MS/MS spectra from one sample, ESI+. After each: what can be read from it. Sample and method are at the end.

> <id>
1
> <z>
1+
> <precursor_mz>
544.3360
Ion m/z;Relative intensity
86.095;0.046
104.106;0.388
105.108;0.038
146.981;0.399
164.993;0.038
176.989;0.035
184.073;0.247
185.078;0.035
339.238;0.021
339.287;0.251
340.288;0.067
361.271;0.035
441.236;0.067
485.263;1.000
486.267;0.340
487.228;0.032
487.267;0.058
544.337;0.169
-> Likely formula C26H52NO7P ([M+Na]+, ion C26H52NNaO7P+). Eluted at 3.7 min.
Assigned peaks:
- 544.337: C26H52NNaO7P+ (precursor)
- 485.263: C23H43NaO7P+ (loss of C3H9N)
- 441.236: C21H39NaO6P+
- 146.981: C2H5NaO4P+
- 104.106: C5H14NO+

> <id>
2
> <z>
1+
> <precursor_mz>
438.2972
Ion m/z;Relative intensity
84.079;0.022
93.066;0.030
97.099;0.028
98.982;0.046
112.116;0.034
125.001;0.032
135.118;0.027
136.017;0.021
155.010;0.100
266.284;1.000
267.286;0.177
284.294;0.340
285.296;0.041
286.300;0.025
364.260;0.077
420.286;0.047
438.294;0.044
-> Likely formula C21H44NO6P ([M+H]+, ion C21H45NO6P+). Eluted at 3.8 min.
Assigned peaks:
- 438.294: C21H45NO6P+ (precursor)
- 420.286: C21H43NO5P+ (loss of H2O)
- 364.260: C18H39NO4P+ (loss of C3H6O2)
- 284.294: C18H38NO+
- 266.284: C18H36N+
- 155.010: C3H8O5P+

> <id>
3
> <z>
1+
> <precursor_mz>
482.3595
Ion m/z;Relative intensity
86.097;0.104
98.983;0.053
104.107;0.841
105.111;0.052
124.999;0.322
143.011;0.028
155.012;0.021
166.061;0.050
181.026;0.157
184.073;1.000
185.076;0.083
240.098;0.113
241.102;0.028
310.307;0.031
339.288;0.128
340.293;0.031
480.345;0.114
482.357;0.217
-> Level 3: C24H52NO6P | [M+H]+ | LPC O-16:0 or isomer. Eluted at 3.8 min.
Assigned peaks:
- 482.357: C24H53NO6P+ (precursor)
- 184.073: C5H15NO4P+
- 124.999: C2H6O4P+
- 104.107: C5H14NO+
- 98.983: H4O4P+
- 86.097: C5H12N+

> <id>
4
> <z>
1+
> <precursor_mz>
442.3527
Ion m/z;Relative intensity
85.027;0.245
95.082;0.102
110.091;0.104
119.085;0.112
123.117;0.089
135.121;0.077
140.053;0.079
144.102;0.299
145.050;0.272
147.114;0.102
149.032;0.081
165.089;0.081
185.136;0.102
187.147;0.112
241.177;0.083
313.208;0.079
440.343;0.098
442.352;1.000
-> Level 3: CAR 18:1;O | C25H47NO5 | [M+H]+. Eluted at 3.9 min.
Assigned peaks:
- 442.352: C25H48NO5+ (precursor)
- 187.147: C14H19+
- 144.102: C7H14NO2+
- 123.117: C9H15+
- 119.085: C9H11+
- 85.027: C4H5O2+

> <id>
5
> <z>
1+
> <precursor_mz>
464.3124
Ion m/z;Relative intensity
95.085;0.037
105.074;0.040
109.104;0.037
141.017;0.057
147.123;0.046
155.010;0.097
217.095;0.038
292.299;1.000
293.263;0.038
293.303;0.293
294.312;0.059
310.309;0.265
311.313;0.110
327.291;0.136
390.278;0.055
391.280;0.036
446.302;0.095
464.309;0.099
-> Likely formula C23H46NO6P ([M+H]+, ion C23H47NO6P+). Eluted at 3.9 min.
Assigned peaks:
- 464.309: C23H47NO6P+ (precursor)
- 446.302: C23H45NO5P+ (loss of H2O)
- 390.278: C20H41NO4P+ (loss of C3H6O2)
- 327.291: C20H39O3+
- 310.309: C20H40NO+
- 292.299: C20H38N+
- 155.010: C3H8O5P+
Chance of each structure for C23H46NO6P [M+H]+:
- CCCCCC=CCC=CCCCCCCCCNCCOP(=O)(O)OCC(O)CO (in silico) 14%
- not listed 86%

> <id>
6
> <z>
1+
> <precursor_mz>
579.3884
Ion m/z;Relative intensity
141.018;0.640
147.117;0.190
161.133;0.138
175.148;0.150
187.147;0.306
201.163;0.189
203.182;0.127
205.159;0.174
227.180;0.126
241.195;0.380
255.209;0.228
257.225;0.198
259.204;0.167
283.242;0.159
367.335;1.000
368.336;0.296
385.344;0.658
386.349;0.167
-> The ion is C33H55O8+. Class: Steroids and steroid derivatives. Eluted at 3.9 min.
Assigned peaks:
- 385.344: C27H45O+
- 367.335: C27H43+
- 283.242: C21H31+
- 259.204: C18H27O+
- 257.225: C19H29+
- 255.209: C19H27+
- 241.195: C18H25+
- 227.180: C17H23+
- 205.159: C14H21O+
- 201.163: C15H21+
- 187.147: C14H19+
- 175.148: C13H19+
- 161.133: C12H17+
- 147.117: C11H15+
- 141.018: C6H5O4+

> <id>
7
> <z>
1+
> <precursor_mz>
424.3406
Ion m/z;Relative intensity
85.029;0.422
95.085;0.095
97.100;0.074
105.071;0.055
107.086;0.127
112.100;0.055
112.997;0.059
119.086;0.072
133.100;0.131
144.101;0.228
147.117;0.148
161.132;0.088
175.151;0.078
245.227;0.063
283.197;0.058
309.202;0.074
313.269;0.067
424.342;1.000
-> The ion is C25H46NO4+. Eluted at 4.2 min.
Assigned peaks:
- 424.342: C25H46NO4+ (precursor)
- 161.132: C12H17+
- 147.117: C11H15+
- 144.101: C7H14NO2+
- 119.086: C9H11+
- 107.086: C8H11+
- 95.085: C7H11+
- 85.029: C4H5O2+

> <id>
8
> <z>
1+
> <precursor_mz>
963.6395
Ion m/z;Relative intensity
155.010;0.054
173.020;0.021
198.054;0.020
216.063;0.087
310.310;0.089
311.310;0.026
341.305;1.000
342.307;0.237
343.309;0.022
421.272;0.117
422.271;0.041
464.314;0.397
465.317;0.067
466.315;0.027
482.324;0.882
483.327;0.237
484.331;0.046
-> The ion is C46H97N2O14P2+. Eluted at 4.2 min.
Assigned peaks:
- 341.305: C21H41O3+
- 310.310: C20H40NO+
- 216.063: C5H15NO6P+
- 155.010: C3H8O5P+

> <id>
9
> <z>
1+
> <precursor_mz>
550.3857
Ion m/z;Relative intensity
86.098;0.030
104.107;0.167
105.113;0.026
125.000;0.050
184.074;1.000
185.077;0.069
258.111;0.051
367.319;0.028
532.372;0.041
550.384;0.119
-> [M+H]+ of LPC 20:1, C28H56NO7P (rule-based lipid annotation). Eluted at 4.5 min.
Assigned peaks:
- 550.384: C28H57NO7P+ (precursor)
- 532.372: C28H55NO6P+ (loss of H2O)
- 184.074: C5H15NO4P+
- 125.000: C2H6O4P+
- 104.107: C5H14NO+

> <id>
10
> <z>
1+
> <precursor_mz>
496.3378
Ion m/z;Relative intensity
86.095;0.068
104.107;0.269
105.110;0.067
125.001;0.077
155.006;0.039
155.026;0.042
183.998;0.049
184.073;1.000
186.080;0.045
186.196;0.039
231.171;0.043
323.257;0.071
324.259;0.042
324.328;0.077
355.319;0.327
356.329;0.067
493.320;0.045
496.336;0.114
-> The ion is C24H51NO7P+. Eluted at 4.5 min.
Assigned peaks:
- 496.336: C24H51NO7P+ (precursor)
- 355.319: C22H43O3+
- 184.073: C5H15NO4P+
- 104.107: C5H14NO+

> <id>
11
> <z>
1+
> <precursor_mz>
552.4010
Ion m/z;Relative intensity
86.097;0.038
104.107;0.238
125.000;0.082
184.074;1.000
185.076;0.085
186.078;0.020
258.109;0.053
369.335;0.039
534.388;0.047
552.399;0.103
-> Fragments are those of a lysophosphatidylcholine. Mass fits LPC 20:0, C28H58NO7P, as [M+H]+. Branching and the place of the chain on the backbone are not determined. Eluted at 4.5 min.
Assigned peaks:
- 552.399: C28H59NO7P+ (precursor)
- 534.388: C28H57NO6P+ (loss of H2O)
- 258.109: C8H21NO6P+
- 184.074: C5H15NO4P+
- 125.000: C2H6O4P+
- 104.107: C5H14NO+

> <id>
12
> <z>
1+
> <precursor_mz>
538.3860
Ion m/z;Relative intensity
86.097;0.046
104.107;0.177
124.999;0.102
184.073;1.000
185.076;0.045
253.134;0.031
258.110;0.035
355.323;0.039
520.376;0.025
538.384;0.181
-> lysophosphatidylcholine; LPC 19:0; C27H56NO7P; [M+H]+. The spectrum gives chain length, not branching or attachment site. Eluted at 4.6 min.
Assigned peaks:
- 538.384: C27H57NO7P+ (precursor)
- 184.073: C5H15NO4P+
- 124.999: C2H6O4P+
- 104.107: C5H14NO+
- 86.097: C5H12N+

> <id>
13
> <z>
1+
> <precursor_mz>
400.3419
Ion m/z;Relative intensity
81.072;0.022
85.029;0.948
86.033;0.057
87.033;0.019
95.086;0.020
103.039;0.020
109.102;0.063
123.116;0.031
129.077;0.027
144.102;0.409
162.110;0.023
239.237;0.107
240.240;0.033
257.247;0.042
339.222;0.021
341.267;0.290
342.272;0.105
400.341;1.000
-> Fragments are those of a acylcarnitine. Mass fits CAR 16:0, C23H45NO4, as [M+H]+. Eluted at 4.6 min.
Assigned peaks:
- 400.341: C23H46NO4+ (precursor)
- 341.267: C20H37O4+ (loss of C3H9N)
- 257.247: C16H33O2+
- 239.237: C16H31O+
- 144.102: C7H14NO2+
- 85.029: C4H5O2+

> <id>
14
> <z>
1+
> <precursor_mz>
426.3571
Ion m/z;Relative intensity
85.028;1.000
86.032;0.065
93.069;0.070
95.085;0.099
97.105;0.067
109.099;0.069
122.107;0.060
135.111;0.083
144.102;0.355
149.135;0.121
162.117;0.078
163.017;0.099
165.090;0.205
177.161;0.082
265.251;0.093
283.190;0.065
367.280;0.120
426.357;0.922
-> The ion is C25H48NO4+. Eluted at 4.8 min.
Assigned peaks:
- 426.357: C25H48NO4+ (precursor)
- 283.190: C16H27O4+
- 265.251: C18H33O+
- 165.090: C10H13O2+
- 144.102: C7H14NO2+
- 95.085: C7H11+
- 93.069: C7H9+
- 85.028: C4H5O2+

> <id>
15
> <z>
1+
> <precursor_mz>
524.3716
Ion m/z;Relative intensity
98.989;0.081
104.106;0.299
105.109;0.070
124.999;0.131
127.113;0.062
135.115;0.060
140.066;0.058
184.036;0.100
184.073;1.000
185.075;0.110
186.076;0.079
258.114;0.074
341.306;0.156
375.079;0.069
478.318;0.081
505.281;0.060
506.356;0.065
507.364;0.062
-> [M+H]+ of LPC 18:0, C26H54NO7P (rule-based lipid annotation). Eluted at 4.9 min.
Assigned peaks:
- 506.356: C26H53NO6P+ (loss of H2O)
- 341.306: C21H41O3+
- 184.073: C5H15NO4P+
- 184.036: C4H11NO5P+
- 124.999: C2H6O4P+
- 104.106: C5H14NO+

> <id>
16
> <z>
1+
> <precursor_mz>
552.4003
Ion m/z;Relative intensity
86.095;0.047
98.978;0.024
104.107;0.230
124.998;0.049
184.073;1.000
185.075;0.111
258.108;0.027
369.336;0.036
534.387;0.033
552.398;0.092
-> Lipid: LPC 20:0 (C28H58NO7P, [M+H]+). The spectrum gives chain length, not branching or attachment site. Eluted at 5.2 min.
Assigned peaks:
- 552.398: C28H59NO7P+ (precursor)
- 184.073: C5H15NO4P+
- 104.107: C5H14NO+
- 86.095: C5H12N+

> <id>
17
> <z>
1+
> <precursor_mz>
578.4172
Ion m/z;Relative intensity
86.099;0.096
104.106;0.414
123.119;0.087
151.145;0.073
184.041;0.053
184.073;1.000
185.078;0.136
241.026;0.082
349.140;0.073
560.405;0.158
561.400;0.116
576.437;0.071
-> Fragments are those of a lysophosphatidylcholine. Mass fits LPC 22:1, C30H60NO7P, as [M+H]+. Eluted at 5.3 min.
Assigned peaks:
- 560.405: C30H59NO6P+ (loss of H2O)
- 184.073: C5H15NO4P+
- 104.106: C5H14NO+

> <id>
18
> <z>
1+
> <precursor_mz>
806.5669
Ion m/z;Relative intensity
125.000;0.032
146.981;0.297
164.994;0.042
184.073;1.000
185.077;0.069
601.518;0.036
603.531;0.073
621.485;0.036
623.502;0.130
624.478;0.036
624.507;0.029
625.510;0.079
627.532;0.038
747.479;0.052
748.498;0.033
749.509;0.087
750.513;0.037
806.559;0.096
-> Likely formula C46H80NO8P ([M+H]+, ion C46H81NO8P+). Eluted at 5.8 min.
Assigned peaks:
- 806.559: C46H81NO8P+ (precursor)
- 749.509: C43H74O8P+ (loss of C3H7N)
- 603.531: C39H71O4+
- 184.073: C5H15NO4P+
- 164.994: C4H6O5P+

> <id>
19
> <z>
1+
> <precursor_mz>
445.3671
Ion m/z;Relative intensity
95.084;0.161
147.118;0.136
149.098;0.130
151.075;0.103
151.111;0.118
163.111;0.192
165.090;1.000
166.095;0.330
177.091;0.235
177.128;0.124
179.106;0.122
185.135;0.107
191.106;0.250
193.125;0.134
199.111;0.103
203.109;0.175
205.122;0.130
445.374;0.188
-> The ion is C29H49O3+. Eluted at 6.1 min.
Assigned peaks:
- 205.122: C13H17O2+
- 199.111: C14H15O+
- 191.106: C12H15O2+
- 179.106: C11H15O2+
- 177.128: C12H17O+
- 177.091: C11H13O2+
- 165.090: C10H13O2+
- 163.111: C11H15O+
- 151.111: C10H15O+
- 151.075: C9H11O2+

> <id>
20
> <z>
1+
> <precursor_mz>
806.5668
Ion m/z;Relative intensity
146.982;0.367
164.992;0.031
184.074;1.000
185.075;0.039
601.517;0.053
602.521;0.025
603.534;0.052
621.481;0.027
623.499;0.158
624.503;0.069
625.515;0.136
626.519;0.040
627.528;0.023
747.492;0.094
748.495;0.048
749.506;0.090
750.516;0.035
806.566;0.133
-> Likely formula C46H80NO8P ([M+H]+, ion C46H81NO8P+). Eluted at 6.3 min.
Assigned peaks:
- 806.566: C46H81NO8P+ (precursor)
- 749.506: C43H74O8P+ (loss of C3H7N)
- 747.492: C43H72O8P+ (loss of C3H9N)
- 603.534: C39H71O4+
- 601.517: C39H69O4+
- 184.074: C5H15NO4P+

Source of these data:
Species: Mus musculus
Mass spectrometer: impact
Study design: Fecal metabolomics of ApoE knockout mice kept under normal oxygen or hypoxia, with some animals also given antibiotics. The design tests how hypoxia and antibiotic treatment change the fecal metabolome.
Genotype: ApoE knockout
Material: feces
Study: ApoE-Knockout Mice Hypoxia Antibiotics
